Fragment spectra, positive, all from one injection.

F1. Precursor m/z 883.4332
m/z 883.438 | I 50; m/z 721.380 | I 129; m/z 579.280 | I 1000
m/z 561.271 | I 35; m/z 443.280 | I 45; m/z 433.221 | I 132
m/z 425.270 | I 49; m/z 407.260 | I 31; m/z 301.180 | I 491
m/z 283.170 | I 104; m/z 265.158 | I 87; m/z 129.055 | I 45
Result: Not annotated. Retention time: 4.1 min.

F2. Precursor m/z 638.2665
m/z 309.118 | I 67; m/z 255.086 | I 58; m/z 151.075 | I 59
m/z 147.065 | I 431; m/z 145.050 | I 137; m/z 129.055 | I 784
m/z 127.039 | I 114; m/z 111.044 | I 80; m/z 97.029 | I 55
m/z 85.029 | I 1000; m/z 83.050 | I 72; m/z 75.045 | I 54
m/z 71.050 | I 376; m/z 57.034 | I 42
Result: Ion C27H44NO16+, likely [M+NH4]+ of C27H40O16; structure open. Retention time: 4.0 min.
Fragment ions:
- 57.034 C3H5O+
- 71.050 C4H7O+
- 75.045 C3H7O2+
- 83.050 C5H7O+
- 85.029 C4H5O2+
- 97.029 C5H5O2+
- 111.044 C6H7O2+
- 127.039 C6H7O3+
- 129.055 C6H9O3+
- 145.050 C6H9O4+
- 147.065 C6H11O4+
- 151.075 C9H11O2+
- 255.086 C12H15O6+
- 309.118 C12H21O9+

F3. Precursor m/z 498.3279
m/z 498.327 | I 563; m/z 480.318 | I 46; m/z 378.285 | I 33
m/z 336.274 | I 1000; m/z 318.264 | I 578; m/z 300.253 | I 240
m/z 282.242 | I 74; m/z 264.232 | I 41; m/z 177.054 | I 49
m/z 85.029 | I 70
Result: Ion C23H48NO10+, likely [M+H]+ of C23H47NO10; structure open. Likely class: Fatty Acyls. Retention time: 3.9 min.
Fragment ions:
- 85.029 C4H5O2+
- 177.054 C10H9O3+
- 264.232 C17H30NO+
- 300.253 C17H34NO3+ (loss of C6H14O7)
- 318.264 C17H36NO4+ (loss of C6H12O6)
- 336.274 C17H38NO5+ (loss of C6H10O5)
- 480.318 C23H46NO9+ (loss of H2O)
- 498.327 C23H48NO10+ precursor

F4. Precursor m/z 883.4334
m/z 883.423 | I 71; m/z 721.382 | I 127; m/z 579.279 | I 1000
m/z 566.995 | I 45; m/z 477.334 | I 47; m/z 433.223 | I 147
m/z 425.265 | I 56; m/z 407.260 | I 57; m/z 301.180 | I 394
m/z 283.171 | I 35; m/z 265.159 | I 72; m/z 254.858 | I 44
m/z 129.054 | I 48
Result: Not annotated. Retention time: 4.2 min.

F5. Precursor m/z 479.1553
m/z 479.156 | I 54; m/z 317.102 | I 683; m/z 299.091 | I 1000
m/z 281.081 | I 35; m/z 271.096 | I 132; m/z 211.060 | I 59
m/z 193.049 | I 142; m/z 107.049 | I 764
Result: Ion formula C23H27O11+; adduct and structure open. Retention time: 4.0 min.
Fragment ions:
- 107.049 C7H7O+
- 193.049 C10H9O4+
- 211.060 C10H11O5+
- 271.096 C16H15O4+
- 299.091 C17H15O5+ (loss of C6H12O6)
- 317.102 C17H17O6+ (loss of C6H10O5)
- 479.156 C23H27O11+ precursor

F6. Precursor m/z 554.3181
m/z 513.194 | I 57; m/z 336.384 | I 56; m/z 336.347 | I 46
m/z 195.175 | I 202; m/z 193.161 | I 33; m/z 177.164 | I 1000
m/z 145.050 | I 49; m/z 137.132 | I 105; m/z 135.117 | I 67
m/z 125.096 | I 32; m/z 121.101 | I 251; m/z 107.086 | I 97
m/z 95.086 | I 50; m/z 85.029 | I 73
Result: Ion C25H48NO12+, likely [M+NH4]+ of C25H44O12; structure open. Retention time: 3.9 min.
Fragment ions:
- 85.029 C4H5O2+
- 95.086 C7H11+
- 107.086 C8H11+
- 121.101 C9H13+
- 135.117 C10H15+
- 137.132 C10H17+
- 145.050 C6H9O4+
- 177.164 C13H21+
- 195.175 C13H23O+

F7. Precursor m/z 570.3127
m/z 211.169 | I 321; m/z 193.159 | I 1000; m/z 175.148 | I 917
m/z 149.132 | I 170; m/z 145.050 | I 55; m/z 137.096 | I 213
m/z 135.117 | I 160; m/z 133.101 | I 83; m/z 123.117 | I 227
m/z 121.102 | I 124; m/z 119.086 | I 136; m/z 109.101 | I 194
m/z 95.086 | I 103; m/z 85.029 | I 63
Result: Ion C25H48NO13+, likely [M+NH4]+ of C25H44O13; structure open. Retention time: 4.0 min.
Fragment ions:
- 85.029 C4H5O2+
- 95.086 C7H11+
- 109.101 C8H13+
- 119.086 C9H11+
- 121.102 C9H13+
- 123.117 C9H15+
- 133.101 C10H13+
- 135.117 C10H15+
- 137.096 C9H13O+
- 145.050 C6H9O4+
- 149.132 C11H17+
- 175.148 C13H19+
- 193.159 C13H21O+
- 211.169 C13H23O2+

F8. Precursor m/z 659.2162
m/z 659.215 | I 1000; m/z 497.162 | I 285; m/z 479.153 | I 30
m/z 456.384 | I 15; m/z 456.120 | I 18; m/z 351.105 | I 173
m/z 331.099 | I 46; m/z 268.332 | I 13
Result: Ion C27H40NaO17+, likely [M+Na]+ of C27H40O17; structure open. Retention time: 3.9 min.
Fragment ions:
- 331.099 C12H20NaO9+
- 351.105 C15H20NaO8+
- 479.153 C21H28NaO11+ (loss of C6H12O6)
- 497.162 C21H30NaO12+ (loss of C6H10O5)
- 659.215 C27H40NaO17+ precursor

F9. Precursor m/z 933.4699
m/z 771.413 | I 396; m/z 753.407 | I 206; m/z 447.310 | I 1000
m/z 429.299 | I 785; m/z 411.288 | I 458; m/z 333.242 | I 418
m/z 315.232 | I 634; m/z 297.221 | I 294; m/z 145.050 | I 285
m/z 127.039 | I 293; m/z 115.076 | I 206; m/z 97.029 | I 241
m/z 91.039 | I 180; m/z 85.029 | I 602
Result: Ion C45H73O20+, likely [M+H]+ of C45H72O20; structure open. Likely class: Steroids and steroid derivatives. Retention time: 4.2 min.
Fragment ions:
- 85.029 C4H5O2+
- 91.039 C3H7O3+
- 97.029 C5H5O2+
- 115.076 C6H11O2+
- 127.039 C6H7O3+
- 145.050 C6H9O4+
- 297.221 C21H29O+
- 315.232 C21H31O2+
- 333.242 C21H33O3+
- 411.288 C27H39O3+
- 429.299 C27H41O4+
- 447.310 C27H43O5+
- 753.407 C39H61O14+ (loss of C6H12O6)
- 771.413 C39H63O15+ (loss of C6H10O5)

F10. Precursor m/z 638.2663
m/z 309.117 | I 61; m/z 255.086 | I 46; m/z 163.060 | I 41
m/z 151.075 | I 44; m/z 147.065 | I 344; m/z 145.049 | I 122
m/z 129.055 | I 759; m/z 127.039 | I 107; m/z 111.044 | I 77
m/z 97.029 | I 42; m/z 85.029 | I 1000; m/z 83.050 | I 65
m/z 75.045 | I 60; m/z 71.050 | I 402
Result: Ion C27H44NO16+, likely [M+NH4]+ of C27H40O16; structure open. Retention time: 4.0 min.
Fragment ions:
- 71.050 C4H7O+
- 75.045 C3H7O2+
- 83.050 C5H7O+
- 85.029 C4H5O2+
- 97.029 C5H5O2+
- 111.044 C6H7O2+
- 127.039 C6H7O3+
- 129.055 C6H9O3+
- 145.049 C6H9O4+
- 147.065 C6H11O4+
- 151.075 C9H11O2+
- 163.060 C6H11O5+
- 255.086 C12H15O6+
- 309.117 C12H21O9+

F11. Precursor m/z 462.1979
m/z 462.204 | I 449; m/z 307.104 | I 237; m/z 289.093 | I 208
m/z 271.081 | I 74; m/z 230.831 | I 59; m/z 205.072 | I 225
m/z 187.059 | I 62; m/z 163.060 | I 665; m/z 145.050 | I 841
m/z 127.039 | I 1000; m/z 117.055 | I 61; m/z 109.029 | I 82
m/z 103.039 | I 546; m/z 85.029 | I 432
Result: Ion C20H32NO11+, likely [M+NH4]+ of C20H28O11; structure open. Likely class: Saccharolipids. Retention time: 4.1 min.
Fragment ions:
- 85.029 C4H5O2+
- 103.039 C4H7O3+
- 109.029 C6H5O2+
- 117.055 C5H9O3+
- 127.039 C6H7O3+
- 145.050 C6H9O4+
- 163.060 C6H11O5+
- 187.059 C8H11O5+
- 205.072 C8H13O6+
- 271.081 C12H15O7+ (loss of C8H17NO4)
- 289.093 C12H17O8+ (loss of C8H15NO3)
- 307.104 C12H19O9+ (loss of C8H13NO2)
Chance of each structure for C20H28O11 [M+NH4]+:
- CC(O)(CC(=O)O)CC(=O)OCC1OC(OCCc2ccc(O)cc2)C(O)C(O)C1O (in silico) 0.19
- other 0.81

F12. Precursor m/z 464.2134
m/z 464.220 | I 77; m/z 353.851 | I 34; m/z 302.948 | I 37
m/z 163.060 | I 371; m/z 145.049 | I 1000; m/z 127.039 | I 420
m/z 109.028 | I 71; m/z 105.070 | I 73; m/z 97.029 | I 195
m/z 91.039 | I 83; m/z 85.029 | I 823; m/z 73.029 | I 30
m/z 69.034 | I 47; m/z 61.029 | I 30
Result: Ion C20H34NO11+, likely [M+NH4]+ of C20H30O11; structure open. Likely class: Organooxygen compounds. Retention time: 3.9 min.
Fragment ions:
- 69.034 C4H5O+
- 85.029 C4H5O2+
- 91.039 C3H7O3+
- 97.029 C5H5O2+
- 105.070 C8H9+
- 109.028 C6H5O2+
- 127.039 C6H7O3+
- 145.049 C6H9O4+
- 163.060 C6H11O5+
Chance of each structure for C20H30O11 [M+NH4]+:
- OCC1OC(OCC2OC(OCCc3ccccc3)C(O)C(O)C2O)C(O)C(O)C1O 0.13
- Phenethyl sophoroside, OCC1OC(OC2C(OCCc3ccccc3)OC(CO)C(O)C2O)C(O)C(O)C1O 0.07
- other 0.80

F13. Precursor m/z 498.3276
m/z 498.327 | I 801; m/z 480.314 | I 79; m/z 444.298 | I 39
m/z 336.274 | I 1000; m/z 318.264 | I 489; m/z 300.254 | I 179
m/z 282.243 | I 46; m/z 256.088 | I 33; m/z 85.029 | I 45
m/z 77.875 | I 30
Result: Ion C23H48NO10+, likely [M+H]+ of C23H47NO10; structure open. Likely class: Fatty Acyls. Retention time: 3.9 min.
Fragment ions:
- 85.029 C4H5O2+
- 300.254 C17H34NO3+ (loss of C6H14O7)
- 318.264 C17H36NO4+ (loss of C6H12O6)
- 336.274 C17H38NO5+ (loss of C6H10O5)
- 498.327 C23H48NO10+ precursor

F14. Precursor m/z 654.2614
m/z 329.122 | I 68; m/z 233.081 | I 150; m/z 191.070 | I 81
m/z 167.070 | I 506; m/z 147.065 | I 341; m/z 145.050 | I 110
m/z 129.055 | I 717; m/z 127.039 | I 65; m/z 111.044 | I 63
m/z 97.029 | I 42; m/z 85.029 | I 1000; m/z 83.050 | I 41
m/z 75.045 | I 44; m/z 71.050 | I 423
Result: Ion C27H44NO17+, likely [M+NH4]+ of C27H40O17; structure open. Likely class: Organooxygen compounds. Retention time: 3.9 min.
Fragment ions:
- 71.050 C4H7O+
- 75.045 C3H7O2+
- 83.050 C5H7O+
- 85.029 C4H5O2+
- 97.029 C5H5O2+
- 111.044 C6H7O2+
- 127.039 C6H7O3+
- 129.055 C6H9O3+
- 145.050 C6H9O4+
- 147.065 C6H11O4+
- 167.070 C9H11O3+
- 191.070 C11H11O3+
- 233.081 C13H13O4+
- 329.122 C15H21O8+

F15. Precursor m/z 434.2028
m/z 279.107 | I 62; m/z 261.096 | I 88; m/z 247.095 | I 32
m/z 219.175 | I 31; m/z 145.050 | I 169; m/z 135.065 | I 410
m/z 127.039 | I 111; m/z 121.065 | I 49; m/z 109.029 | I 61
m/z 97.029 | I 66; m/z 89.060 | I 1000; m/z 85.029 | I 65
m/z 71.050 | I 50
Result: Ion C19H32NO10+, likely [M+NH4]+ of C19H28O10; structure open. Likely class: Organooxygen compounds. Retention time: 4.0 min.
Fragment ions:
- 71.050 C4H7O+
- 85.029 C4H5O2+
- 89.060 C4H9O2+
- 97.029 C5H5O2+
- 109.029 C6H5O2+
- 121.065 C8H9O+
- 127.039 C6H7O3+
- 135.065 C5H11O4+
- 145.050 C6H9O4+
- 261.096 C11H17O7+ (loss of C8H15NO3)
- 279.107 C11H19O8+ (loss of C8H13NO2)
Chance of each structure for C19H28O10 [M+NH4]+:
- CC(O)C(C)(O)C(=O)OCC1OC(OCCc2ccc(O)cc2)C(O)C(O)C1O (in silico) 0.12
- other 0.88

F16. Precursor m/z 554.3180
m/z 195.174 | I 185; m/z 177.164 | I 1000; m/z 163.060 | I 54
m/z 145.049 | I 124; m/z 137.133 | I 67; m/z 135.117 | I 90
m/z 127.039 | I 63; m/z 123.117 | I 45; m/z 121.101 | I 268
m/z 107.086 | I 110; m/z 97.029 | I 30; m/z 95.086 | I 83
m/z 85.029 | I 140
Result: Level 3: related to the [M+NH4]+ ion of a known compound, CC(O)C=CC1C(C)CC(OC2OC(COC3OCC(O)(CO)C3O)C(O)C(O)C2O)CC1(C)C, with +CH2O (+30.0106 Da). Formula C25H44O12, [M+NH4]+. Treat the relationship as a lead only. Retention time: 4.2 min.
Fragment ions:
- 85.029 C4H5O2+
- 95.086 C7H11+
- 97.029 C5H5O2+
- 107.086 C8H11+
- 121.101 C9H13+
- 127.039 C6H7O3+
- 135.117 C10H15+
- 137.133 C10H17+
- 145.049 C6H9O4+
- 163.060 C6H11O5+
- 177.164 C13H21+
- 195.174 C13H23O+

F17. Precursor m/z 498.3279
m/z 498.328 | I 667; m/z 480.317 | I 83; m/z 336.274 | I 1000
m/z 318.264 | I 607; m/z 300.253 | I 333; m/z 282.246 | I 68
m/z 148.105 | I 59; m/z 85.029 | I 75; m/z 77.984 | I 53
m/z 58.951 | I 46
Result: Ion C23H48NO10+, likely [M+H]+ of C23H47NO10; structure open. Likely class: Fatty Acyls. Retention time: 3.9 min.
Fragment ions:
- 85.029 C4H5O2+
- 300.253 C17H34NO3+ (loss of C6H14O7)
- 318.264 C17H36NO4+ (loss of C6H12O6)
- 336.274 C17H38NO5+ (loss of C6H10O5)
- 480.317 C23H46NO9+ (loss of H2O)
- 498.328 C23H48NO10+ precursor

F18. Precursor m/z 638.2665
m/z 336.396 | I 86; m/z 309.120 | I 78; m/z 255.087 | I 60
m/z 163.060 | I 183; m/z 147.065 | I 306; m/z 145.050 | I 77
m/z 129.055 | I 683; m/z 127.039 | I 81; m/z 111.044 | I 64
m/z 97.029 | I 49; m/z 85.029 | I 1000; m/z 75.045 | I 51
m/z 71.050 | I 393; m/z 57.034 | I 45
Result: Ion C27H44NO16+, likely [M+NH4]+ of C27H40O16; structure open. Retention time: 4.0 min.
Fragment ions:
- 57.034 C3H5O+
- 71.050 C4H7O+
- 75.045 C3H7O2+
- 85.029 C4H5O2+
- 97.029 C5H5O2+
- 111.044 C6H7O2+
- 127.039 C6H7O3+
- 129.055 C6H9O3+
- 145.050 C6H9O4+
- 147.065 C6H11O4+
- 163.060 C6H11O5+
- 255.087 C12H15O6+

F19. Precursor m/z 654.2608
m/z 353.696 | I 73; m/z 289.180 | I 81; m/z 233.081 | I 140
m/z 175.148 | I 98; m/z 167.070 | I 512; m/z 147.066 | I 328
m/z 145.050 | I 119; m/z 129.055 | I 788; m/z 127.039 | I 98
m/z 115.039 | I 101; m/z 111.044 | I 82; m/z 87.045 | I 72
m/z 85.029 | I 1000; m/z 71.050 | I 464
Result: Ion C27H44NO17+, likely [M+NH4]+ of C27H40O17; structure open. Likely class: Organooxygen compounds. Retention time: 3.9 min.
Fragment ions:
- 71.050 C4H7O+
- 85.029 C4H5O2+
- 87.045 C4H7O2+
- 111.044 C6H7O2+
- 115.039 C5H7O3+
- 127.039 C6H7O3+
- 129.055 C6H9O3+
- 145.050 C6H9O4+
- 147.066 C6H11O4+
- 167.070 C9H11O3+
- 175.148 C13H19+
- 233.081 C13H13O4+
- 289.180 C18H25O3+

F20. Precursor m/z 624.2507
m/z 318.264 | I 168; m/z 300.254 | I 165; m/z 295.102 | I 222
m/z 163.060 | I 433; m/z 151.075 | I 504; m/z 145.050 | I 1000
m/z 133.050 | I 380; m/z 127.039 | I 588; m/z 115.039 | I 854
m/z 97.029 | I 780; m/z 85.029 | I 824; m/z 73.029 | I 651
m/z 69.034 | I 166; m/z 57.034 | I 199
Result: Ion C26H42NO16+, likely [M+NH4]+ of C26H38O16; structure open. Likely class: Organooxygen compounds. Retention time: 4.0 min.
Fragment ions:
- 57.034 C3H5O+
- 69.034 C4H5O+
- 73.029 C3H5O2+
- 85.029 C4H5O2+
- 97.029 C5H5O2+
- 115.039 C5H7O3+
- 127.039 C6H7O3+
- 133.050 C5H9O4+
- 145.050 C6H9O4+
- 151.075 C9H11O2+
- 163.060 C6H11O5+
- 295.102 C11H19O9+
- 300.254 C17H34NO3+
- 318.264 C17H36NO4+

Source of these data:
Source: Sansevieria cylindrica
Instrument: Orbitrap Fusion
Run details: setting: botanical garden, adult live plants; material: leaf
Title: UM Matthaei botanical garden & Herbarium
